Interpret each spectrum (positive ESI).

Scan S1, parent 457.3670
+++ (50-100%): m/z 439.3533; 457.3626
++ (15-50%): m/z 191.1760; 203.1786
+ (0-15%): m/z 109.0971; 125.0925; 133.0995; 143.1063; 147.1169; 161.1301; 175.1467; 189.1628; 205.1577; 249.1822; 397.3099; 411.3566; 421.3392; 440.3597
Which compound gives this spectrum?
Composition C30H49O3+; not identified further. Another ion of the same compound would help confirm this. Estimated probability 0.98. Retention 590 s.
Peak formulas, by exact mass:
  m/z 133.0995 C10H13+
  m/z 143.1063 C8H15O2+
  m/z 175.1467 C13H19+
  m/z 189.1628 C14H21+
  m/z 203.1786 C15H23+
  m/z 205.1577 C14H21O+
  m/z 249.1822 C16H25O2+
  m/z 439.3533 C30H47O2+
  m/z 457.3626 C30H49O3+ (precursor)

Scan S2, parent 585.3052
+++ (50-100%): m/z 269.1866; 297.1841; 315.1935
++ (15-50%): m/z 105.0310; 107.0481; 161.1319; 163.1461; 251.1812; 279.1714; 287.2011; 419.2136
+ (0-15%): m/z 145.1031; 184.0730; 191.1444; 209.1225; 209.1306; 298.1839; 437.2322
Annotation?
Composition C33H45O9+; not identified further. Class: Prenol lipids. Estimated probability 0.98. Retention 521 s.
Peak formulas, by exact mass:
  m/z 107.0481 C7H7O+
  m/z 163.1461 C12H19+
  m/z 209.1306 C16H17+
  m/z 279.1714 C20H23O+
  m/z 297.1841 C20H25O2+
  m/z 315.1935 C20H27O3+

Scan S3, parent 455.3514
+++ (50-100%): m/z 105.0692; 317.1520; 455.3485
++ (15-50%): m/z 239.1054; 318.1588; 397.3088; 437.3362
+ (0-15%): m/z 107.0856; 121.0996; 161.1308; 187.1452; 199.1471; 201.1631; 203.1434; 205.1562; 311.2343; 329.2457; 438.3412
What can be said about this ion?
Composition C30H47O3+; not identified further. Estimated probability 0.98. Retention 533 s.
Peak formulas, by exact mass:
  m/z 105.0692 C8H9+
  m/z 107.0856 C8H11+
  m/z 199.1471 C15H19+
  m/z 201.1631 C15H21+
  m/z 239.1054 C16H15O2+
  m/z 311.2343 C22H31O+
  m/z 329.2457 C22H33O2+
  m/z 397.3088 C27H41O2+
  m/z 455.3485 C30H47O3+ (precursor)

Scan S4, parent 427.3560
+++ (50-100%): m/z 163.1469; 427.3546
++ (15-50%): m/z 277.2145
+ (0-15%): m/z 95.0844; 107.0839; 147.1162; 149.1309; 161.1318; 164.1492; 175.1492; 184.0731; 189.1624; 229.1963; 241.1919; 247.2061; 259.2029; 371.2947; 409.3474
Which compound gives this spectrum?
Composition C29H47O2+; not identified further. Estimated probability 0.96. Retention 532 s.
Peak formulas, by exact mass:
  m/z 95.0844 C7H11+
  m/z 107.0839 C8H11+
  m/z 147.1162 C11H15+
  m/z 149.1309 C11H17+
  m/z 163.1469 C12H19+
  m/z 189.1624 C14H21+
  m/z 259.2029 C18H27O+
  m/z 277.2145 C18H29O2+
  m/z 427.3546 C29H47O2+ (precursor)

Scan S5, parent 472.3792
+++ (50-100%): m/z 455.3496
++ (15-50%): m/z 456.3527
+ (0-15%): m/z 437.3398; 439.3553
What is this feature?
Ion C30H50NO3+, likely [M+NH4]+ of C30H46O3; structure open. Estimated probability 0.95. Retention 599 s.
Peak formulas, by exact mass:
  m/z 437.3398 C30H45O2+
  m/z 455.3496 C30H47O3+

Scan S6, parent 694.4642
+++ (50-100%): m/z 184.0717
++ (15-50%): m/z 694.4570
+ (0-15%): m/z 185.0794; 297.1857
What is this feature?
Composition C35H69NO10P+; not identified further. Class: Glycerophospholipids. Estimated probability 0.99. Retention 598 s.
Peak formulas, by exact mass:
  m/z 184.0717 C5H15NO4P+
  m/z 185.0794 C9H13O4+
  m/z 694.4570 C35H69NO10P+ (precursor)

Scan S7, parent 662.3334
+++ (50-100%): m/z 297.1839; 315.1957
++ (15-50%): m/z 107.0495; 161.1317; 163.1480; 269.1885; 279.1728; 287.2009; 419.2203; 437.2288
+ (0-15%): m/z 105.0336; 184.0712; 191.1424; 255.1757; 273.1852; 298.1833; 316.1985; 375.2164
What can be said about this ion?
Composition C38H48NO9+; not identified further. Estimated probability 0.99. Retention 561 s.
Peak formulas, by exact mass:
  m/z 105.0336 C7H5O+
  m/z 163.1480 C12H19+
  m/z 184.0712 C9H12O4+•
  m/z 191.1424 C13H19O+
  m/z 269.1885 C19H25O+
  m/z 279.1728 C20H23O+
  m/z 297.1839 C20H25O2+
  m/z 298.1833 C12H28NO7+
  m/z 315.1957 C23H25N+•
  m/z 375.2164 C25H29NO2+•
  m/z 419.2203 C27H31O4+
  m/z 437.2288 C27H33O5+

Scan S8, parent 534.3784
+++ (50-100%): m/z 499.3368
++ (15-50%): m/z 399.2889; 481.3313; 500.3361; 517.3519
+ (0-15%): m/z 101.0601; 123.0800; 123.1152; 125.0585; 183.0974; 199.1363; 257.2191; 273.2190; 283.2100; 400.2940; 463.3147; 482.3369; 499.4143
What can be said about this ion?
Composition C31H52NO6+; not identified further. Estimated probability 0.91. Retention 544 s.
Peak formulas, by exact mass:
  m/z 123.0800 C8H11O+
  m/z 123.1152 C9H15+
  m/z 125.0585 C7H9O2+
  m/z 273.2190 C19H29O+
  m/z 399.2889 C29H37N+•
  m/z 499.3368 C31H47O5+
  m/z 500.3361 C30H46NO5+

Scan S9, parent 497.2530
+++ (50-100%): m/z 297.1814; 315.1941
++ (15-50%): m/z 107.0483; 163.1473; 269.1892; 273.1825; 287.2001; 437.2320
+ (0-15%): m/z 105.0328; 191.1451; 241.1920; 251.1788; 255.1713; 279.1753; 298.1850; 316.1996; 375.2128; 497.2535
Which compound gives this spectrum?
Composition C29H37O7+; not identified further. Estimated probability 1.00. Retention 503 s.
Peak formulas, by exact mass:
  m/z 105.0328 C7H5O+
  m/z 107.0483 C7H7O+
  m/z 163.1473 C12H19+
  m/z 251.1788 C19H23+
  m/z 269.1892 C19H25O+
  m/z 273.1825 C18H25O2+
  m/z 315.1941 C20H27O3+
  m/z 375.2128 C22H31O5+
  m/z 497.2535 C29H37O7+ (precursor)

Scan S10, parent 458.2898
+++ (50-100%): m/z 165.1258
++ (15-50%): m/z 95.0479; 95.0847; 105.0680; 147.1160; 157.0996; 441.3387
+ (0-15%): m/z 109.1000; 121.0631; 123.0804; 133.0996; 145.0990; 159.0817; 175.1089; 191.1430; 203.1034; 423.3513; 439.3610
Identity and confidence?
Composition C27H40NO5+; not identified further. Estimated probability 0.93. Retention 610 s.
Peak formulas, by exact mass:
  m/z 95.0479 C6H7O+
  m/z 95.0847 C7H11+
  m/z 109.1000 C8H13+
  m/z 121.0631 C8H9O+
  m/z 123.0804 C8H11O+
  m/z 133.0996 C10H13+
  m/z 147.1160 C11H15+
  m/z 157.0996 C12H13+
  m/z 165.1258 C11H17O+

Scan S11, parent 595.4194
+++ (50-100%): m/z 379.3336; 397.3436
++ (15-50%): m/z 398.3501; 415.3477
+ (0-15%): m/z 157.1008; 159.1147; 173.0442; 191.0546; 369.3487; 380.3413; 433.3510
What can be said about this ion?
Ion C34H59O8+, likely [M+H]+ of C34H58O8; structure open. Class: Steroids and steroid derivatives. Estimated probability 0.95. Retention 616 s.
Peak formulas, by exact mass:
  m/z 157.1008 C12H13+
  m/z 173.0442 C7H9O5+
  m/z 191.0546 C7H11O6+
  m/z 369.3487 C27H45+
  m/z 397.3436 C28H45O+
  m/z 398.3501 C28H46O+•
  m/z 433.3510 C24H49O6+

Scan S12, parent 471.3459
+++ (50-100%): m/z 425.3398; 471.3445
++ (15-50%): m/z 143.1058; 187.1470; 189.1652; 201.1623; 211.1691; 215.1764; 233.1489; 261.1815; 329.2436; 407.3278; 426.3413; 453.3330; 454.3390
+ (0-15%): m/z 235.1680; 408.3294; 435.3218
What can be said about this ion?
Composition C30H47O4+; not identified further. Class: Prenol lipids. Estimated probability 1.00. Retention 507 s.
Possible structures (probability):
  euscaphic acid, CC1CCC2(C(=O)O)CCC3(C)C(=CCC4C5(C)CC(O)C(O)C(C)(C)C5CCC43C)C2C1(C)O as [M+H-H2O]+, p=0.24
  Gypsogenin, CC1(C)CCC2(C(=O)O)CCC3(C)C(=CCC4C5(C)CCC(O)C(C)(C=O)C5CCC43C)C2C1 as [M+H]+, p=0.04
  none of these, p=0.72
Peak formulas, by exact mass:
  m/z 143.1058 C8H15O2+
  m/z 187.1470 C14H19+
  m/z 201.1623 C15H21+
  m/z 235.1680 C15H23O2+
  m/z 407.3278 C29H43O+
  m/z 425.3398 C29H45O2+
  m/z 435.3218 C30H43O2+
  m/z 453.3330 C30H45O3+
  m/z 471.3445 C30H47O4+ (precursor)

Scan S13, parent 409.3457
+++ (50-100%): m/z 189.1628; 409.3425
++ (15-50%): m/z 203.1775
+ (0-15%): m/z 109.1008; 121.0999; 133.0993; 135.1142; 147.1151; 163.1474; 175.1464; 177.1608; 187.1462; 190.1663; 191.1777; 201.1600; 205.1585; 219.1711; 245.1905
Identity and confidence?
Composition C29H45O+; not identified further. Estimated probability 0.99. Retention 530 s.
Possible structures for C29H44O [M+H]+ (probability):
  24-Norursa-3,12-dien-11-one, CC1=CCCC2(C)C1CCC1(C)C2C(=O)C=C2C3C(C)C(C)CCC3(C)CCC21C, p=0.10
  CC1(C)CCC2=C(C1)C1=CCC3C4(C)CCC(=O)C(C)(C)C4CCC3(C)C1(C)CC2 (in silico), p=0.03
  none of these, p=0.87
Peak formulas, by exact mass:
  m/z 109.1008 C8H13+
  m/z 147.1151 C11H15+
  m/z 163.1474 C12H19+
  m/z 175.1464 C13H19+
  m/z 187.1462 C14H19+
  m/z 189.1628 C14H21+
  m/z 191.1777 C14H23+
  m/z 203.1775 C15H23+
  m/z 409.3425 C29H45O+ (precursor)

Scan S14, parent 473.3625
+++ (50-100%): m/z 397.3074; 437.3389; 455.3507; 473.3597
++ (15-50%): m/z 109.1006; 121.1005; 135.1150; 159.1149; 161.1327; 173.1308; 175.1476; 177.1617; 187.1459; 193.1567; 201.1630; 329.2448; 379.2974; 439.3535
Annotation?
Composition C30H49O4+; not identified further. Class: Prenol lipids. Estimated probability 1.00. Retention 535 s.
Peak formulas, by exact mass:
  m/z 109.1006 C8H13+
  m/z 135.1150 C10H15+
  m/z 159.1149 C12H15+
  m/z 173.1308 C13H17+
  m/z 175.1476 C13H19+
  m/z 177.1617 C13H21+
  m/z 193.1567 C13H21O+
  m/z 201.1630 C15H21+
  m/z 329.2448 C22H33O2+
  m/z 379.2974 C27H39O+
  m/z 397.3074 C27H41O2+
  m/z 437.3389 C30H45O2+
  m/z 455.3507 C30H47O3+
  m/z 473.3597 C30H49O4+ (precursor)

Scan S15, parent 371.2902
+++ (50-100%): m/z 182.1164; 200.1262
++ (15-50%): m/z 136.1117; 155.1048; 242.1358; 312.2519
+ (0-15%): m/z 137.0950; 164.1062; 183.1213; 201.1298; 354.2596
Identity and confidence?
Composition C20H39N2O4+; not identified further. Class: Fatty Acyls. Estimated probability 1.00. Retention 526 s.
Peak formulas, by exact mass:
  m/z 136.1117 C9H14N+
  m/z 137.0950 C9H13O+
  m/z 155.1048 C9H15O2+
  m/z 164.1062 C10H14NO+
  m/z 182.1164 C10H16NO2+
  m/z 200.1262 C10H18NO3+
  m/z 312.2519 C18H34NO3+

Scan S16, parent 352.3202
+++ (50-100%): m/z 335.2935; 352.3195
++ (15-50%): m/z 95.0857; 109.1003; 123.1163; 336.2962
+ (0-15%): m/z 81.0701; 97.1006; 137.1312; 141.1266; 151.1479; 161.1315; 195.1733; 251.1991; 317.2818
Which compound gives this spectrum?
Composition C22H42NO2+; not identified further. Estimated probability 0.99. Retention 582 s.
Peak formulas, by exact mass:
  m/z 81.0701 C6H9+
  m/z 95.0857 C7H11+
  m/z 97.1006 C7H13+
  m/z 109.1003 C8H13+
  m/z 123.1163 C9H15+
  m/z 137.1312 C10H17+
  m/z 141.1266 C9H17O+
  m/z 151.1479 C11H19+
  m/z 195.1733 C13H23O+
  m/z 251.1991 C16H27O2+
  m/z 317.2818 C22H37O+
  m/z 335.2935 C22H39O2+
  m/z 352.3195 C22H42NO2+ (precursor)

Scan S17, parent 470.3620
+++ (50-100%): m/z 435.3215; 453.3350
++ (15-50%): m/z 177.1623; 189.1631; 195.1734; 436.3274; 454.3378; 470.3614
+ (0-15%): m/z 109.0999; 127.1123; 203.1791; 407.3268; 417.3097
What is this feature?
Composition C30H48NO3+; not identified further. Estimated probability 0.99. Retention 609 s.
Peak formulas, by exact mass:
  m/z 109.0999 C8H13+
  m/z 177.1623 C13H21+
  m/z 189.1631 C14H21+
  m/z 195.1734 C13H23O+
  m/z 203.1791 C15H23+
  m/z 407.3268 C29H43O+
  m/z 435.3215 C30H43O2+
  m/z 453.3350 C30H45O3+
  m/z 470.3614 C30H48NO3+ (precursor)

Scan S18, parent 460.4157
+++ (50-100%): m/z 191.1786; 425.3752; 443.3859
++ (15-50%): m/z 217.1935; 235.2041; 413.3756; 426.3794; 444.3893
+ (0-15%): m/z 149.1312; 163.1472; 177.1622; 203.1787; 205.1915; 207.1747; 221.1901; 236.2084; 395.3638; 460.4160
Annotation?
Ion C30H54NO2+, likely [M+NH4]+ of C30H50O2; structure open. Estimated probability 0.93. Retention 627 s.
Peak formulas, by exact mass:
  m/z 149.1312 C11H17+
  m/z 163.1472 C12H19+
  m/z 177.1622 C13H21+
  m/z 191.1786 C14H23+
  m/z 203.1787 C15H23+
  m/z 217.1935 C16H25+
  m/z 235.2041 C16H27O+
  m/z 395.3638 C29H47+
  m/z 413.3756 C29H49O+
  m/z 425.3752 C30H49O+
  m/z 443.3859 C30H51O2+
  m/z 460.4160 C30H54NO2+ (precursor)

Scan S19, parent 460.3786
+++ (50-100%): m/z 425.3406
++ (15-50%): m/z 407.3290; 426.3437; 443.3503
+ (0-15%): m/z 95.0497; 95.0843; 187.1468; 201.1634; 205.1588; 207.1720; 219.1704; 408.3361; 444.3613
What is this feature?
Ion C29H50NO3+, likely [M+NH4]+ of C29H46O3; structure open. Estimated probability 0.92. Retention 560 s.
Peak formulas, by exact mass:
  m/z 95.0843 C7H11+
  m/z 187.1468 C14H19+
  m/z 201.1634 C15H21+
  m/z 407.3290 C29H43O+
  m/z 425.3406 C29H45O2+
  m/z 443.3503 C29H47O3+

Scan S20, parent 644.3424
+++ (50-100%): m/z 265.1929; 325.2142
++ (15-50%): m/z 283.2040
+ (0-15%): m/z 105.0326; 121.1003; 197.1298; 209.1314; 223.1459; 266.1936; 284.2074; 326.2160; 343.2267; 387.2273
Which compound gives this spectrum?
Ion C35H50NO10+, likely [M+NH4]+ of C35H46O10; structure open. Estimated probability 0.92. Retention 508 s.
Peak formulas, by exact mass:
  m/z 105.0326 C7H5O+
  m/z 209.1314 C16H17+
  m/z 223.1459 C17H19+
  m/z 265.1929 C20H25+
  m/z 283.2040 C20H27O+
  m/z 325.2142 C22H29O2+

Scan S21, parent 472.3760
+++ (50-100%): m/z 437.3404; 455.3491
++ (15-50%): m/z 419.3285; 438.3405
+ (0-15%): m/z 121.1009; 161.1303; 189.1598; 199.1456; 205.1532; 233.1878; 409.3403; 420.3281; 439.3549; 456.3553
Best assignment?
Ion C30H50NO3+, likely [M+NH4]+ of C30H46O3; structure open. Estimated probability 0.94. Retention 529 s.
Peak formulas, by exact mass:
  m/z 233.1878 C16H25O+
  m/z 419.3285 C30H43O+
  m/z 437.3404 C30H45O2+
  m/z 455.3491 C30H47O3+

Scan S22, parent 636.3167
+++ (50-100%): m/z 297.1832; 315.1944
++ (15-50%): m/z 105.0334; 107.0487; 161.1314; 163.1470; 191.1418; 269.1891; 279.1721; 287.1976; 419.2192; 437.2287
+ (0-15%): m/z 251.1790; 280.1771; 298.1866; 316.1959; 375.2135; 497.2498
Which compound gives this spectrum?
Ion C36H46NO9+, likely [M+NH4]+ of C36H42O9; structure open. Estimated probability 1.00. Retention 509 s.
Peak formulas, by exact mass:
  m/z 105.0334 C7H5O+
  m/z 107.0487 C7H7O+
  m/z 163.1470 C12H19+
  m/z 191.1418 C13H19O+
  m/z 269.1891 C19H25O+
  m/z 279.1721 C20H23O+
  m/z 287.1976 C19H27O2+
  m/z 297.1832 C20H25O2+
  m/z 315.1944 C20H27O3+
  m/z 375.2135 C22H31O5+
  m/z 419.2192 C27H31O4+
  m/z 437.2287 C27H33O5+
  m/z 497.2498 C29H37O7+

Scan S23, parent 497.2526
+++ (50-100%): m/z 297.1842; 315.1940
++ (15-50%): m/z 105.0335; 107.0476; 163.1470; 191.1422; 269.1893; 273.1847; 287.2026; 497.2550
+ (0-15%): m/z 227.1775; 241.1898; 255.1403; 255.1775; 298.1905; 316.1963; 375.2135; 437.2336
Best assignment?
Composition C29H37O7+; not identified further. Estimated probability 1.00. Retention 574 s.
Peak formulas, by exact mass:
  m/z 105.0335 C7H5O+
  m/z 107.0476 C7H7O+
  m/z 163.1470 C12H19+
  m/z 191.1422 C13H19O+
  m/z 227.1775 C17H23+
  m/z 269.1893 C19H25O+
  m/z 297.1842 C20H25O2+
  m/z 315.1940 C20H27O3+
  m/z 375.2135 C22H31O5+
  m/z 497.2550 C29H37O7+ (precursor)

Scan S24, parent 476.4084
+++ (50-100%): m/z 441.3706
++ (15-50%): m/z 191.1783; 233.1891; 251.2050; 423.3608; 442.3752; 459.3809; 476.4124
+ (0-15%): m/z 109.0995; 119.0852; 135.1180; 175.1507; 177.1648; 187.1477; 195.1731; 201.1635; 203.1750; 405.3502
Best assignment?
Ion C30H54NO3+, likely [M+NH4]+ of C30H50O3; structure open. Estimated probability 0.96. Retention 623 s.
Peak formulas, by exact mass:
  m/z 109.0995 C8H13+
  m/z 119.0852 C9H11+
  m/z 187.1477 C14H19+
  m/z 191.1783 C14H23+
  m/z 195.1731 C13H23O+
  m/z 233.1891 C16H25O+
  m/z 405.3502 C30H45+
  m/z 423.3608 C30H47O+
  m/z 441.3706 C30H49O2+
  m/z 459.3809 C30H51O3+
  m/z 476.4124 C30H54NO3+ (precursor)

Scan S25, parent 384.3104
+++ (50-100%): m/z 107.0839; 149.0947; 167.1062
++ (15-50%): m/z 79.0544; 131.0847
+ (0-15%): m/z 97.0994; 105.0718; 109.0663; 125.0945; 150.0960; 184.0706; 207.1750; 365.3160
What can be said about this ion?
Composition C22H42NO4+; not identified further. Estimated probability 0.92. Retention 639 s.
Peak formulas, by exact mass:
  m/z 79.0544 C6H7+
  m/z 107.0839 C8H11+
  m/z 125.0945 C8H13O+
  m/z 131.0847 C10H11+
  m/z 149.0947 C10H13O+
  m/z 167.1062 C10H15O2+

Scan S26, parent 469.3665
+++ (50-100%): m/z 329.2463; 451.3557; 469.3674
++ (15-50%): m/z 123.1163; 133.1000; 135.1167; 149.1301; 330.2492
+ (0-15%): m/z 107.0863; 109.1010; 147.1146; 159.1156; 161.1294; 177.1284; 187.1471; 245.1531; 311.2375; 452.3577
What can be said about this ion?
Composition C31H49O3+; not identified further. Estimated probability 1.00. Retention 560 s.
Peak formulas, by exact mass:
  m/z 109.1010 C8H13+
  m/z 123.1163 C9H15+
  m/z 133.1000 C10H13+
  m/z 135.1167 C10H15+
  m/z 159.1156 C12H15+
  m/z 187.1471 C14H19+
  m/z 245.1531 C16H21O2+
  m/z 329.2463 C22H33O2+
  m/z 451.3557 C31H47O2+
  m/z 469.3674 C31H49O3+ (precursor)

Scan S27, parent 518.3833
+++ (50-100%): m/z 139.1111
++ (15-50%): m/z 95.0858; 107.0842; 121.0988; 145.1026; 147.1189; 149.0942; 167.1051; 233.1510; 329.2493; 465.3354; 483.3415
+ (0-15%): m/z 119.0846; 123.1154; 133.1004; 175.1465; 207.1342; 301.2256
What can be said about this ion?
Ion C31H52NO5+, likely [M+NH4]+ of C31H48O5; structure open. Estimated probability 0.94. Retention 600 s.
Peak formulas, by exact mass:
  m/z 95.0858 C7H11+
  m/z 107.0842 C8H11+
  m/z 119.0846 C9H11+
  m/z 123.1154 C9H15+
  m/z 133.1004 C10H13+
  m/z 139.1111 C9H15O+
  m/z 149.0942 C10H13O+
  m/z 167.1051 C10H15O2+
  m/z 175.1465 C13H19+
  m/z 465.3354 C31H45O3+

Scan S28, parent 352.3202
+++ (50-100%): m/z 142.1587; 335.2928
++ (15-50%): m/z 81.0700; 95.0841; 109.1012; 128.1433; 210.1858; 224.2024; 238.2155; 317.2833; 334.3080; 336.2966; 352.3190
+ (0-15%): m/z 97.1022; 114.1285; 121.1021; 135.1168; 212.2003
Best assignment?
Composition C22H42NO2+; not identified further. Estimated probability 0.95. Retention 561 s.
Peak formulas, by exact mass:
  m/z 81.0700 C6H9+
  m/z 95.0841 C7H11+
  m/z 109.1012 C8H13+
  m/z 128.1433 C8H18N+
  m/z 135.1168 C10H15+
  m/z 142.1587 C9H20N+
  m/z 212.2003 C13H26NO+
  m/z 238.2155 C15H28NO+
  m/z 317.2833 C22H37O+
  m/z 334.3080 C22H40NO+
  m/z 335.2928 C22H39O2+
  m/z 352.3190 C22H42NO2+ (precursor)

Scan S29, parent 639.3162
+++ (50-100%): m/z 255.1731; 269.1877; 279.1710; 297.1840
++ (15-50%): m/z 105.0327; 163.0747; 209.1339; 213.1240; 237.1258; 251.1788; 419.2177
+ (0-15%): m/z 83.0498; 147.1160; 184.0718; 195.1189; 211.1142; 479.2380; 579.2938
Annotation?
Composition C36H47O10+; not identified further. Class: Prenol lipids. Estimated probability 0.97. Retention 539 s.
Peak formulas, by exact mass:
  m/z 105.0327 C7H5O+
  m/z 147.1160 C11H15+
  m/z 163.0747 C10H11O2+
  m/z 184.0718 C9H12O4+•
  m/z 237.1258 C17H17O+
  m/z 251.1788 C19H23+
  m/z 255.1731 C18H23O+
  m/z 269.1877 C19H25O+
  m/z 297.1840 C20H25O2+
  m/z 419.2177 C27H31O4+
  m/z 479.2380 C29H35O6+
  m/z 579.2938 C34H43O8+

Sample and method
Sample origin: Euphorbia acanthothamnos
Mass spectrometer: maXis
Method: LC-MS/MS reverse phase C18, ESI positive, qTOF maXis II
Material: whole plant, pooled specimens
Extract: ethyl acetate then acetonitrile
Setting: botanical garden greenhouse
Study: Metabolomic profiles of 43 Euphorbia species
